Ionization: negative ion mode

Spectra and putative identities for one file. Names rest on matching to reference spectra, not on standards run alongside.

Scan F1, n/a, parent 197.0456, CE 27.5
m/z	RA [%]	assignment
72.993	100	C2HO3- (C7H8O2 lost)
107.050	4	C7H7O- (C2H2O4 lost)
109.030	5	C6H5O2- (piece *c1ccc(O)c(O)c1)
123.045	66	C7H7O2- (piece *Cc1ccc(O)c(O)c1)
134.038	10	C8H6O2-•
135.045	86	C8H7O2- (CH2O3 lost)
179.035	39	C9H7O4- (H2O lost)
197.046	11	precursor
Salvianic acid A, C9H10O5, [M-H]-, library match (level 2). SMILES O=C(O)C(O)Cc1ccc(O)c(O)c1 A positional isomer or stereoisomer could give the same spectrum. (Phenylpropanoic acids)

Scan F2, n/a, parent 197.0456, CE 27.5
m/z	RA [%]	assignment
72.993	100	C2HO3- (C7H8O2 lost)
109.030	4	C6H5O2- (piece *c1ccc(O)c(O)c1)
123.045	60	C7H7O2- (piece *Cc1ccc(O)c(O)c1)
134.038	8
135.045	85	C8H7O2- (CH2O3 lost)
179.035	40	C9H7O4- (H2O lost)
197.046	9	precursor
Putatively Salvianic acid A (C9H10O5, [M-H]-): O=C(O)C(O)Cc1ccc(O)c(O)c1 A positional isomer or stereoisomer could give the same spectrum. (Phenylpropanoids and polyketides > Phenylpropanoic acids)

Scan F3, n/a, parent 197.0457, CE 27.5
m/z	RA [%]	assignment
72.993	100	C2HO3- (C7H8O2 lost)
109.030	4	C6H5O2- (piece *c1ccc(O)c(O)c1)
123.045	59	C7H7O2- (piece *Cc1ccc(O)c(O)c1)
134.037	9
135.045	87	C8H7O2- (CH2O3 lost)
179.035	39	C9H7O4- (H2O lost)
197.046	11	precursor
Level 2: Salvianic acid A | C9H10O5 | [M-H]- | O=C(O)C(O)Cc1ccc(O)c(O)c1. Belongs to Phenylpropanoids and polyketides / Phenylpropanoic acids.

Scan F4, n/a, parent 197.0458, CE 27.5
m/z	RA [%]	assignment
72.993	100	C2HO3- (C7H8O2 lost)
123.045	62	C7H7O2- (piece *Cc1ccc(O)c(O)c1)
134.037	7
135.045	84	C8H7O2- (CH2O3 lost)
179.035	43	C9H7O4- (H2O lost)
197.046	12	precursor
Putatively Salvianic acid A (C9H10O5, [M-H]-): O=C(O)C(O)Cc1ccc(O)c(O)c1 Stereochemistry is not determined. (Phenylpropanoids and polyketides > Phenylpropanoic acids)

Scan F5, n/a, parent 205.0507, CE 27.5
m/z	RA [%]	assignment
133.030	28	C8H5O2- (C3H4O2 lost)
135.045	9	C8H7O2- (C3H2O2 lost)
161.025	100	C9H5O3- (C2H4O lost)
205.050	5	precursor
Composition C11H9O4-; not identified further. Class: Cinnamic acids and derivatives. Estimated probability 1.00.

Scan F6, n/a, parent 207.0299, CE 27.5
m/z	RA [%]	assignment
68.998	6	C3HO2- (C7H6O3 lost)
109.030	6	C6H5O2- (C4H2O3 lost)
119.014	12
147.009	16
148.017	100
175.004	11
179.035	33	C9H7O4- (CO lost)
207.030	49	precursor
Composition C10H7O5-; not identified further. Estimated probability 1.00.

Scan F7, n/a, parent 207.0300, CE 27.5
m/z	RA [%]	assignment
87.009	42	C3H3O3- (C7H4O2 lost)
93.035	89	C6H5O- (C4H2O4 lost)
135.045	100	C8H7O2- (C2O3 lost)
137.025	81	C7H5O3- (C3H2O2 lost)
179.035	22	C9H7O4- (CO lost)
Likely formula C10H8O5 ([M-H]-, ion C10H7O5-). Class: Benzene and substituted derivatives. Estimated probability 1.00.
Structure candidates for C10H8O5 [M-H]-, most likely first: 3-[(1-Carboxyvinyl)oxy]benzoic acid, C=C(Oc1cccc(C(=O)O)c1)C(=O)O: 0.10; not listed: 0.90

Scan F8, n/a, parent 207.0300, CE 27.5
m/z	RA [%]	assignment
87.009	32	C3H3O3- (C7H4O2 lost)
93.035	73	C6H5O- (C4H2O4 lost)
135.045	100	C8H7O2- (C2O3 lost)
137.025	61	C7H5O3- (C3H2O2 lost)
179.035	22	C9H7O4- (CO lost)
Likely formula C10H8O5 ([M-H]-, ion C10H7O5-). Class: Benzene and substituted derivatives. Estimated probability 1.00.
Structure candidates for C10H8O5 [M-H]-, most likely first: 3-[(1-Carboxyvinyl)oxy]benzoic acid, C=C(Oc1cccc(C(=O)O)c1)C(=O)O: 0.10; not listed: 0.90

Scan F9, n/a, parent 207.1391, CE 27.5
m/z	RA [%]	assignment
57.035	100	C3H5O- (C10H14O lost)
69.035	7	C4H5O- (C9H14O lost)
109.066	15	C7H9O- (C6H10O lost)
121.066	7	C8H9O- (C5H10O lost)
137.097	28	C9H13O- (C4H6O lost)
148.017	10
163.077	7	C10H11O2- (C3H8 lost)
179.034	7
192.116	50	C12H16O2-•
207.139	85	precursor
Composition C13H19O2-; not identified further. Estimated probability 1.00.

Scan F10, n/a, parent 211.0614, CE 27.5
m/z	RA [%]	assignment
108.022	6
136.017	5
163.004	5
164.012	100
196.038	15	C9H8O5-•
Likely formula C10H12O5 ([M-H]-, ion C10H11O5-). Estimated probability 0.99.

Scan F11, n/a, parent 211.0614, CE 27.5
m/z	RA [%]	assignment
108.022	6
136.017	5
163.004	5
164.012	100
196.038	14	C9H8O5-•
Likely formula C10H12O5 ([M-H]-, ion C10H11O5-). Estimated probability 0.99.

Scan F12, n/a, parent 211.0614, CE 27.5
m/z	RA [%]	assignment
108.022	50	C6H4O2-•
111.009	5	C5H3O3- (C5H8O2 lost)
123.009	12
124.017	14	C6H4O3-•
136.017	17	C7H4O3-•
137.025	5	C7H5O3- (C3H6O2 lost)
165.020	2	C8H5O4- (C2H6O lost)
211.061	100	precursor
Composition C10H11O5-; not identified further. Class: Organooxygen compounds. Estimated probability 1.00.

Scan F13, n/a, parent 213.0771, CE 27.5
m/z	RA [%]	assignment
121.030	9	C7H5O2- (C3H8O3 lost)
124.017	9
139.040	45	C7H7O3- (C3H6O2 lost)
148.017	100
152.012	29	C7H4O4-•
165.020	58	C8H5O4- (C2H8O lost)
180.043	83	C9H8O4-•
195.030	22
211.077	13
213.077	34	precursor
Composition C10H13O5-; not identified further. Estimated probability 1.00.

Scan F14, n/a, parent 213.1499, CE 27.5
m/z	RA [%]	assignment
183.139	32	C11H19O2- (CH2O lost)
195.139	25	C12H19O2- (H2O lost)
197.993	1
213.150	100	precursor
Composition C12H21O3-; not identified further. Estimated probability 1.00.

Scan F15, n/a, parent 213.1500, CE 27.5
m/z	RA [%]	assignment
167.144	2	C11H19O- (CH2O2 lost)
183.139	5	C11H19O2- (CH2O lost)
195.139	17	C12H19O2- (H2O lost)
211.134	2
213.150	100	precursor
Composition C12H21O3-; not identified further. Estimated probability 1.00.

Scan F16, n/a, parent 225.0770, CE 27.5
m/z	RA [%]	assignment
137.025	22	C7H5O3- (C4H8O2 lost)
150.032	24	C8H6O3-•
161.025	12	C9H5O3- (C2H8O2 lost)
163.004	77
164.012	7
177.019	7	C9H5O4- (C2H8O lost)
178.027	13	C9H6O4-•
195.030	100	C9H7O5- (C2H6 lost)
210.053	17	C10H10O5-•
225.077	46	precursor
Likely formula C11H14O5 ([M-H]-, ion C11H13O5-). Estimated probability 1.00.
Structure candidates for C11H14O5 [M-H]-, most likely first: 3-hydroxy-2,4-dimethoxy-6-(methoxymethyl)benzaldehyde, COCc1cc(OC)c(O)c(OC)c1C=O: 0.07; 1-(2-hydroxy-4,6-dimethoxyphenyl)-2-methoxyethan-1-one, COCC(=O)c1c(O)cc(OC)cc1OC: 0.04; not listed: 0.89

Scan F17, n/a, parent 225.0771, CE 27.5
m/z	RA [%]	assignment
137.025	27	C7H5O3- (C4H8O2 lost)
165.019	100	C8H5O4- (C3H8O lost)
179.035	14	C9H7O4- (C2H6O lost)
180.043	52	C9H8O4-•
195.066	63	C10H11O4- (CH2O lost)
210.053	12	C10H10O5-•
225.076	8	precursor
Likely formula C11H14O5 ([M-H]-, ion C11H13O5-). Class: Organooxygen compounds. Estimated probability 0.99.
Structure candidates for C11H14O5 [M-H]-, most likely first: COc1cc(C(=O)CCO)cc(OC)c1O: 0.16; COc1cc(C(=O)CCO)cc(CO)c1O: 0.03; 3-hydroxy-1-(2-hydroxy-4,5-dimethoxyphenyl)propan-1-one, COc1cc(O)c(C(=O)CCO)cc1OC: 0.03; not listed: 0.78

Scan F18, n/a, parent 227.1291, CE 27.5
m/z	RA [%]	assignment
83.050	7	C5H7O- (C7H12O3 lost)
163.113	6	C11H15O- (CH2O2 + H2O lost)
209.119	100	C12H17O3- (H2O lost)
Composition C12H19O4-; not identified further. Estimated probability 1.00.

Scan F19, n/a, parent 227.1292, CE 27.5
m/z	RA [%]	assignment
139.041	4	C7H7O3- (C5H12O lost)
148.017	4
165.129	19	C11H17O- (CH2O3 lost)
180.043	6
183.139	100	C11H19O2- (CO2 lost)
227.129	17	precursor
Composition C12H19O4-; not identified further. Class: Fatty Acyls. Estimated probability 1.00.

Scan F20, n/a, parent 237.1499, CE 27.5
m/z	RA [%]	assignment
59.014	15	C2H3O2- (C12H18O lost)
81.035	4	C5H5O- (C9H16O2 lost)
122.038	4
123.082	5	C8H11O- (C6H10O2 lost)
125.097	8	C8H13O- (C6H8O2 lost)
137.097	4	C9H13O- (C5H8O2 lost)
165.129	8	C11H17O- (C3H4O2 lost)
178.100	5	C11H14O2-•
179.108	43	C11H15O2- (C3H6O lost)
237.150	100	precursor
Composition C14H21O3-; not identified further. Estimated probability 1.00.

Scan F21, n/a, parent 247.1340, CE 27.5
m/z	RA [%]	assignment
117.035	30	C8H5O- (C7H14O2 lost)
118.043	10	C8H6O-•
119.050	22	C8H7O- (C7H12O2 lost)
121.030	9	C7H5O2- (C8H14O lost)
123.045	3	C7H7O2- (C8H12O lost)
133.030	3	C8H5O2- (C7H14O lost)
145.030	51	C9H5O2- (C6H14O lost)
162.032	2
163.040	9	C9H7O3- (C6H12 lost)
247.134	100	precursor
Composition C15H19O3-; not identified further. Class: Cinnamic acids and derivatives. Estimated probability 1.00.

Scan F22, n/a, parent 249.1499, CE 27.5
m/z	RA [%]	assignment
65.040	2	C5H5- (C10H16O3 lost)
73.030	8	C3H5O2- (C12H16O lost)
81.035	2	C5H5O- (C10H16O2 lost)
83.050	45	C5H7O- (C10H14O2 lost)
97.066	31	C6H9O- (C9H12O2 lost)
187.149	7	C14H19- (CH2O3 lost)
205.160	13	C14H21O- (CO2 lost)
231.139	7	C15H19O2- (H2O lost)
249.150	100	precursor
Composition C15H21O3-; not identified further. Estimated probability 1.00.

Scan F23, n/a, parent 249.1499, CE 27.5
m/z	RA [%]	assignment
81.035	2	C5H5O- (C10H16O2 lost)
83.050	46	C5H7O- (C10H14O2 lost)
97.066	33	C6H9O- (C9H12O2 lost)
187.150	6	C14H19- (CH2O3 lost)
205.160	12	C14H21O- (CO2 lost)
231.139	8	C15H19O2- (H2O lost)
249.150	100	precursor
Composition C15H21O3-; not identified further. Estimated probability 1.00.

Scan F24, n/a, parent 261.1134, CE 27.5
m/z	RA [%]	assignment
59.014	18	C2H3O2-
103.015	8
147.082	5	C10H11O- (C5H6O3 lost)
148.036	6
163.077	100	C10H11O2- (C5H6O2 lost)
173.134	6	C13H17- (C2O4 lost)
175.113	6	C12H15O- (C3H2O3 lost)
202.100	11	C13H14O2-•
217.124	91	C14H17O2- (CO2 lost)
261.116	32	precursor
Likely formula C15H18O4 ([M-H]-, ion C15H17O4-). Estimated probability 0.88.

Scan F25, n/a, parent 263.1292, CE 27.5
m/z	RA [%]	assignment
61.988	2
133.030	19	C8H5O2- (C7H14O2 lost)
134.038	18	C8H6O2-•
135.045	27	C8H7O2- (C7H12O2 lost)
137.025	7	C7H5O3- (C8H14O lost)
139.040	3	C7H7O3- (C8H12O lost)
161.025	33	C9H5O3- (C6H14O lost)
178.027	2
179.035	13	C9H7O4- (C6H12 lost)
263.129	100	precursor
Composition C15H19O4-; not identified further. Class: Cinnamic acids and derivatives. Estimated probability 1.00.

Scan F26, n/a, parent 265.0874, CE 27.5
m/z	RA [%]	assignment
221.061	9	C15H9O2- (C2H4O lost)
235.076	6	C16H11O2- (CH2O lost)
237.092	52	C16H13O2- (CO lost)
238.095	2
265.087	100	precursor
Composition C17H13O3-; not identified further. Estimated probability 1.00.

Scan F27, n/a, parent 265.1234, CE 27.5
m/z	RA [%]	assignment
69.877	1
96.960	4
249.092	2	C17H13O2- (CH4 lost)
250.100	5	C17H14O2-•
265.123	100	precursor
Composition C18H17O2-; not identified further. Class: Steroids and steroid derivatives. Estimated probability 1.00.

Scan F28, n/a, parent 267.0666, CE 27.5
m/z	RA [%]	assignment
109.030	61	C6H5O2- (C10H6O2 lost)
121.030	14	C7H5O2- (C9H6O2 lost)
145.030	10	C9H5O2- (C7H6O2 lost)
211.077	6	C14H11O2- (C2O2 lost)
221.061	7	C15H9O2- (CH2O2 lost)
224.048	7	C14H8O3-•
239.072	14	C15H11O3- (CO lost)
249.056	11	C16H9O3- (H2O lost)
250.064	13	C16H10O3-•
267.066	100	precursor
Composition C16H11O4-; not identified further. Estimated probability 1.00.

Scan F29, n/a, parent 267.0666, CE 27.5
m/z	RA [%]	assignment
109.030	100	C6H5O2- (C10H6O2 lost)
121.030	7	C7H5O2- (C9H6O2 lost)
145.030	8	C9H5O2- (C7H6O2 lost)
211.077	10	C14H11O2- (C2O2 lost)
221.061	9	C15H9O2- (CH2O2 lost)
222.069	7
239.072	24	C15H11O3- (CO lost)
249.056	7	C16H9O3- (H2O lost)
250.064	18	C16H10O3-•
267.066	96	precursor
Composition C16H11O4-; not identified further. Estimated probability 1.00.

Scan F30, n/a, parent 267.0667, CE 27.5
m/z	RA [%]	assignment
109.030	83	C6H5O2- (C10H6O2 lost)
121.030	6	C7H5O2- (C9H6O2 lost)
145.030	6	C9H5O2- (C7H6O2 lost)
211.077	9	C14H11O2- (C2O2 lost)
221.061	8	C15H9O2- (CH2O2 lost)
222.069	6
239.072	21	C15H11O3- (CO lost)
249.056	8	C16H9O3- (H2O lost)
250.063	15	C16H10O3-•
267.066	100	precursor
Composition C16H11O4-; not identified further. Estimated probability 1.00.

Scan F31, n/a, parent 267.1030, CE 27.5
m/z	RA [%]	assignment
55.019	5	C3H3O-
195.118	11	C15H15- (C2O3 lost)
223.113	100	C16H15O- (CO2 lost)
224.116	6
Composition C17H15O3-; not identified further. Estimated probability 1.00.

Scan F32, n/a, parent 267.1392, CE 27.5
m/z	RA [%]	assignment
251.108	5	C17H15O2- (CH4 lost)
252.116	2	C17H16O2-•
265.124	2
267.139	100	precursor
Composition C18H19O2-; not identified further. Estimated probability 1.00.

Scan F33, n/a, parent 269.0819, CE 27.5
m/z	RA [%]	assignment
109.030	100	C6H5O2- (C10H8O2 lost)
135.045	7	C8H7O2- (C8H6O2 lost)
147.045	9	C9H7O2- (C7H6O2 lost)
159.045	26	C10H7O2- (C6H6O2 lost)
161.061	4	C10H9O2- (C6H4O2 lost)
254.058	5
269.082	46	precursor
Composition C16H13O4-; not identified further. Estimated probability 1.00.

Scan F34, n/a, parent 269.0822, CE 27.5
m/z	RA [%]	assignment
109.030	100	C6H5O2- (C10H8O2 lost)
135.045	8	C8H7O2- (C8H6O2 lost)
145.030	5	C9H5O2- (C7H8O2 lost)
147.045	11	C9H7O2- (C7H6O2 lost)
159.045	25	C10H7O2- (C6H6O2 lost)
254.059	7
269.082	41	precursor
Composition C16H13O4-; not identified further. Estimated probability 1.00.

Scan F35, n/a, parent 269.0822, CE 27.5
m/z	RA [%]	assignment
109.030	100	C6H5O2- (C10H8O2 lost)
135.045	10	C8H7O2- (C8H6O2 lost)
147.045	4	C9H7O2- (C7H6O2 lost)
159.045	23	C10H7O2- (C6H6O2 lost)
254.059	8
269.082	58	precursor
Composition C16H13O4-; not identified further. Estimated probability 1.00.

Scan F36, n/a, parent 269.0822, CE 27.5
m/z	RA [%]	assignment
109.030	100	C6H5O2- (C10H8O2 lost)
135.045	6	C8H7O2- (C8H6O2 lost)
159.045	24	C10H7O2- (C6H6O2 lost)
254.059	5
269.082	44	precursor
Composition C16H13O4-; not identified further. Estimated probability 1.00.

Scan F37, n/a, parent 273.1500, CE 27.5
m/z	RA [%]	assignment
116.929	6
117.035	81	C8H5O- (C9H16O2 lost)
118.043	38	C8H6O-•
121.030	60	C7H5O2- (C10H16O lost)
123.045	17	C7H7O2- (C10H14O lost)
133.030	15	C8H5O2- (C9H16O lost)
145.030	12	C9H5O2- (C8H16O lost)
162.033	46	C9H6O3-•
229.159	25	C16H21O- (CO2 lost)
273.150	100	precursor
Likely formula C17H22O3 ([M-H]-, ion C17H21O3-). Class: Cinnamic acids and derivatives. Estimated probability 0.94.
Structure candidates for C17H22O3 [M-H]-, most likely first: CCCCCC=CCOC(=O)C=Cc1ccc(O)cc1 (in silico): 0.10; not listed: 0.90

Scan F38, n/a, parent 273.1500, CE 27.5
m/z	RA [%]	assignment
116.929	9
117.035	74	C8H5O- (C9H16O2 lost)
118.043	35	C8H6O-•
121.030	49	C7H5O2- (C10H16O lost)
123.046	20	C7H7O2- (C10H14O lost)
133.030	15	C8H5O2- (C9H16O lost)
145.030	15	C9H5O2- (C8H16O lost)
162.032	41	C9H6O3-•
229.160	30	C16H21O- (CO2 lost)
273.150	100	precursor
Likely formula C17H22O3 ([M-H]-, ion C17H21O3-). Class: Cinnamic acids and derivatives. Estimated probability 0.94.
Structure candidates for C17H22O3 [M-H]-, most likely first: CCCCCC=CCOC(=O)C=Cc1ccc(O)cc1 (in silico): 0.10; not listed: 0.90
